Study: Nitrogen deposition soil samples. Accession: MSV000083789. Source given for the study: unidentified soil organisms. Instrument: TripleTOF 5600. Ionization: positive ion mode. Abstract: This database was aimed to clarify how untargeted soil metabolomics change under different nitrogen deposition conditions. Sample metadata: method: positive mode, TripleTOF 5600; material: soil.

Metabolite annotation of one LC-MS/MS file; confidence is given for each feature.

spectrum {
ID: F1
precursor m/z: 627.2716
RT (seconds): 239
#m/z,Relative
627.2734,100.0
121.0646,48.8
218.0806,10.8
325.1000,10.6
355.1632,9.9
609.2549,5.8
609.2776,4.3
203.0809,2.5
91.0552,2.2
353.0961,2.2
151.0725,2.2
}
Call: Unassigned.

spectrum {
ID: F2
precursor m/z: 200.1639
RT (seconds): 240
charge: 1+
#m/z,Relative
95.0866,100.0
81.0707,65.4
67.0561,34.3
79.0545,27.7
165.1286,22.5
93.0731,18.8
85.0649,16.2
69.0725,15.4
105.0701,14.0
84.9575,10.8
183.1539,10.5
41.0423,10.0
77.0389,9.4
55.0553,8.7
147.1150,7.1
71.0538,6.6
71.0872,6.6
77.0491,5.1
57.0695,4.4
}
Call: Composition C11H22NO2+; not identified further. Estimated probability 0.98.
Fragment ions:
  55.0553 C4H7+
  57.0695 C4H9+
  71.0872 C5H11+
  77.0389 C6H5+
  79.0545 C6H7+
  81.0707 C6H9+
  85.0649 C5H9O+
  95.0866 C7H11+
  105.0701 C8H9+ (loss of C3H13NO2)
  165.1286 C11H17O+ (loss of H2O + NH3)

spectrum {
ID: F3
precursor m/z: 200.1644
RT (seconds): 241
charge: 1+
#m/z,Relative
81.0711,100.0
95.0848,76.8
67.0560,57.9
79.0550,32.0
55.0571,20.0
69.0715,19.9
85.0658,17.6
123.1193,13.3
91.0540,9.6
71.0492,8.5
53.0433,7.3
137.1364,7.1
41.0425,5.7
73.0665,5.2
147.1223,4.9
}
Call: Composition C11H22NO2+; not identified further. Estimated probability 0.98.
Fragment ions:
  69.0715 C5H9+
  71.0492 C4H7O+
  73.0665 C4H9O+
  79.0550 C6H7+
  81.0711 C6H9+
  85.0658 C5H9O+
  91.0540 C7H7+
  95.0848 C7H11+

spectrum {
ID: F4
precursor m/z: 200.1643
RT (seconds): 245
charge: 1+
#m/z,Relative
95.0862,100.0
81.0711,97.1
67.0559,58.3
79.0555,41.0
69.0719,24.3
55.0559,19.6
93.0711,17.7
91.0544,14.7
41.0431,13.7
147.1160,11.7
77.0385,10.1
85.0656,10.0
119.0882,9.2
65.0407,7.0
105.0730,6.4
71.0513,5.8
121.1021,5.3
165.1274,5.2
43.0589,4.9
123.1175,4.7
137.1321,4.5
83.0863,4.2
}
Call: Composition C11H22NO2+; not identified further. Estimated probability 0.98.
Fragment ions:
  55.0559 C4H7+
  67.0559 C5H7+
  77.0385 C6H5+
  79.0555 C6H7+
  81.0711 C6H9+
  83.0863 C6H11+
  85.0656 C5H9O+
  91.0544 C7H7+
  93.0711 C7H9+
  95.0862 C7H11+
  121.1021 C9H13+ (loss of C2H9NO2)
  123.1175 C9H15+ (loss of C2H7NO2)
  137.1321 C10H17+ (loss of CH5NO2)
  147.1160 C11H15+ (loss of 2 H2O + NH3)
  165.1274 C11H17O+ (loss of H2O + NH3)

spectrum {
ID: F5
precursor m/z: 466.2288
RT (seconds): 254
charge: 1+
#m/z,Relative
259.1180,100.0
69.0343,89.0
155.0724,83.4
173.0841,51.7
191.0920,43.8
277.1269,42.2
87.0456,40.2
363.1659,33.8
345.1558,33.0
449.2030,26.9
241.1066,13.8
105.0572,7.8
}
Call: Composition C20H36NO11+; not identified further. Likely class: Carboxylic acids and derivatives. Estimated probability 1.00.
Fragment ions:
  69.0343 C4H5O+
  87.0456 C4H7O2+
  191.0920 C8H15O5+
  241.1066 C12H17O5+
  259.1180 C12H19O6+
  277.1269 C12H21O7+
  345.1558 C16H25O8+
  363.1659 C16H27O9+
  449.2030 C20H33O11+ (loss of NH3)

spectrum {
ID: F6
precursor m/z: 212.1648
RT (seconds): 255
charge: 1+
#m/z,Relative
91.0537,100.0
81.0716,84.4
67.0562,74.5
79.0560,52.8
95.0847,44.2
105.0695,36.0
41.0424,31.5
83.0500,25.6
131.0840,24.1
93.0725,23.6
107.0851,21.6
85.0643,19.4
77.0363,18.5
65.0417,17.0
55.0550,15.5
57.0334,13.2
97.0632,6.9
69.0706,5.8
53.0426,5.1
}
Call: Composition C12H22NO2+; not identified further. Estimated probability 1.00.
Fragment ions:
  55.0550 C4H7+
  57.0334 C3H5O+
  69.0706 C5H9+
  79.0560 C6H7+
  81.0716 C6H9+
  83.0500 C5H7O+
  85.0643 C5H9O+
  91.0537 C7H7+
  95.0847 C7H11+
  105.0695 C8H9+
  107.0851 C8H11+

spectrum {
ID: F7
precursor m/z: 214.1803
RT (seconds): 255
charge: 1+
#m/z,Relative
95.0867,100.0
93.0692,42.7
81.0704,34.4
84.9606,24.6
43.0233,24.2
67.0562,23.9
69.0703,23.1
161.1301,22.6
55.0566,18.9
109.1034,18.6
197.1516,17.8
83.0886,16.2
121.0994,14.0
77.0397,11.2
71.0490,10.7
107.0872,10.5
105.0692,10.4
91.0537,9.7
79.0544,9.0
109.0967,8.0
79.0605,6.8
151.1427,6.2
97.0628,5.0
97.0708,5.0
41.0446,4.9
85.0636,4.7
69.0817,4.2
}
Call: Composition C12H24NO2+; not identified further. Estimated probability 0.99.
Fragment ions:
  69.0703 C5H9+
  71.0490 C4H7O+
  77.0397 C6H5+
  79.0544 C6H7+
  81.0704 C6H9+
  85.0636 C5H9O+
  91.0537 C7H7+
  93.0692 C7H9+
  95.0867 C7H11+
  105.0692 C8H9+
  107.0872 C8H11+
Structure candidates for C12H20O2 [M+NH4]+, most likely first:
  6-Dodecen-4-olide, CCCCCC=CCC1CCC(=O)O1 (0.10)
  something else (0.90)

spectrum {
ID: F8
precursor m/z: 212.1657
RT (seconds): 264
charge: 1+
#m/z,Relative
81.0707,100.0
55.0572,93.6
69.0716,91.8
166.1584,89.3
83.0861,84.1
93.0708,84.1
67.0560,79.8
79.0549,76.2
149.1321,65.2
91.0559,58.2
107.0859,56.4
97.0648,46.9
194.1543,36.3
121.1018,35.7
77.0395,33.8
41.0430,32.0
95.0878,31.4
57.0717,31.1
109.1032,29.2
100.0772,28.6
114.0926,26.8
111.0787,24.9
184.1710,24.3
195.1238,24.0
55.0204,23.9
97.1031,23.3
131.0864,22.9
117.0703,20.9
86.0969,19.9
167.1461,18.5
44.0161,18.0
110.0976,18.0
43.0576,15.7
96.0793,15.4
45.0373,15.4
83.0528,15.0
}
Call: Composition C12H22NO2+; not identified further. Estimated probability 1.00.
Fragment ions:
  77.0395 C6H5+
  79.0549 C6H7+
  81.0707 C6H9+
  83.0861 C6H11+
  86.0969 C5H12N+
  91.0559 C7H7+
  93.0708 C7H9+
  97.0648 C6H9O+
  100.0772 C5H10NO+
  107.0859 C8H11+
  110.0976 C7H12N+
  114.0926 C6H12NO+ (loss of C6H10O)
  117.0703 C9H9+ (loss of C3H13NO2)
  121.1018 C9H13+ (loss of C3H9NO2)
  131.0864 C10H11+ (loss of C2H11NO2)
  149.1321 C11H17+ (loss of CH5NO2)
  166.1584 C11H20N+ (loss of CH2O2)
  184.1710 C11H22NO+ (loss of CO)
  194.1543 C12H20NO+ (loss of H2O)
Structure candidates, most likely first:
  12-amino-12-oxododecanoic acid, NC(=O)CCCCCCCCCCC(=O)O as [M+H-H2O]+ (in silico) (0.06)
  azacyclotridecane-2,13-dione, O=C1CCCCCCCCCCC(=O)N1 as [M+H]+ (0.06)
  something else (0.88)

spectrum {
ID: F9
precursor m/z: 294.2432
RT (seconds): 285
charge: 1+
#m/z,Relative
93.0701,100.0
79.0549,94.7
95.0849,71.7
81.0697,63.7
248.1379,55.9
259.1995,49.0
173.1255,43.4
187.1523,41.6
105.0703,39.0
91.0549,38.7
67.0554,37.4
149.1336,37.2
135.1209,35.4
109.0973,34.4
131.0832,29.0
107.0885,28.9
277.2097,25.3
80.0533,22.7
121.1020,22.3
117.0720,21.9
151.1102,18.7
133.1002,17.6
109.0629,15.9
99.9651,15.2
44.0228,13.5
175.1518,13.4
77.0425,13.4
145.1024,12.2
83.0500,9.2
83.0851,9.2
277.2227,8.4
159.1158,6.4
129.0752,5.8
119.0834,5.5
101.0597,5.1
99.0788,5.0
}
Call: Composition C18H32NO2+; not identified further. Estimated probability 0.97.
Fragment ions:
  67.0554 C5H7+
  79.0549 C6H7+
  81.0697 C6H9+
  83.0500 C5H7O+
  83.0851 C6H11+
  91.0549 C7H7+
  93.0701 C7H9+
  95.0849 C7H11+
  101.0597 C5H9O2+
  105.0703 C8H9+
  121.1020 C9H13+
  133.1002 C10H13+
  145.1024 C11H13+
  149.1336 C11H17+
  159.1158 C12H15+

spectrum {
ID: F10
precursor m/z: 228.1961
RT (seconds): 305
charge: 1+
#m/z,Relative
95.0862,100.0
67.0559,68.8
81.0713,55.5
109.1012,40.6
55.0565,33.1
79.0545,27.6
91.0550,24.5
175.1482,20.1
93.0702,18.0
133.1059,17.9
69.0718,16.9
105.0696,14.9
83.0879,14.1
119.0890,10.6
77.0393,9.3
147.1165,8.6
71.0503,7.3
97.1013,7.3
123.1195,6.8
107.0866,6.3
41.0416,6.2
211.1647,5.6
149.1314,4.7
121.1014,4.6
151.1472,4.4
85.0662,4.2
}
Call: Composition C13H26NO2+; not identified further. Estimated probability 1.00.
Fragment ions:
  67.0559 C5H7+
  71.0503 C4H7O+
  77.0393 C6H5+
  79.0545 C6H7+
  81.0713 C6H9+
  85.0662 C5H9O+
  91.0550 C7H7+
  93.0702 C7H9+
  95.0862 C7H11+
  97.1013 C7H13+
  105.0696 C8H9+
  107.0866 C8H11+
  109.1012 C8H13+
  121.1014 C9H13+
  147.1165 C11H15+ (loss of C2H11NO2)
  149.1314 C11H17+ (loss of C2H9NO2)
  151.1472 C11H19+ (loss of C2H7NO2)
  175.1482 C13H19+ (loss of 2 H2O + NH3)

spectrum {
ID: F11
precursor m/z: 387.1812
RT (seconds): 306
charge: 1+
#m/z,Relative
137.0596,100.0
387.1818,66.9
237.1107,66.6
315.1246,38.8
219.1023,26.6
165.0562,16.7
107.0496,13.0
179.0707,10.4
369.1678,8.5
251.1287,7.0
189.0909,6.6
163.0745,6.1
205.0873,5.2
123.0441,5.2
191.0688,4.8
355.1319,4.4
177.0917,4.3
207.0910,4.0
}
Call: Composition C22H27O6+; not identified further. Estimated probability 0.96.
Fragment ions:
  107.0496 C7H7O+
  123.0441 C7H7O2+
  137.0596 C8H9O2+
  163.0745 C10H11O2+
  165.0562 C9H9O3+
  177.0917 C11H13O2+
  179.0707 C10H11O3+
  189.0909 C12H13O2+
  191.0688 C11H11O3+
  205.0873 C12H13O3+
  219.1023 C13H15O3+
  237.1107 C13H17O4+
  251.1287 C14H19O4+
  315.1246 C18H19O5+ (loss of C4H8O)
  369.1678 C22H25O5+ (loss of H2O)
  387.1818 C22H27O6+ precursor

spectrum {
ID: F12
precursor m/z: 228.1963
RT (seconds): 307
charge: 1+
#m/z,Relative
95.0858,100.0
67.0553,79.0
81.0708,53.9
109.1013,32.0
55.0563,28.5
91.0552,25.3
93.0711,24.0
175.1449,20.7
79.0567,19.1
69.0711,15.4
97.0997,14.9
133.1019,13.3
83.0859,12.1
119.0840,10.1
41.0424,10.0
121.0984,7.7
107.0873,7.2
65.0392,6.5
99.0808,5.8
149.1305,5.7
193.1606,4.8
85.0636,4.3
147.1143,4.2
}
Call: Composition C13H26NO2+; not identified further. Estimated probability 1.00.
Fragment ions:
  65.0392 C5H5+
  67.0553 C5H7+
  69.0711 C5H9+
  81.0708 C6H9+
  83.0859 C6H11+
  85.0636 C5H9O+
  91.0552 C7H7+
  93.0711 C7H9+
  95.0858 C7H11+
  99.0808 C6H11O+
  107.0873 C8H11+
  109.1013 C8H13+
  133.1019 C10H13+ (loss of C3H13NO2)
  193.1606 C13H21O+ (loss of H2O + NH3)
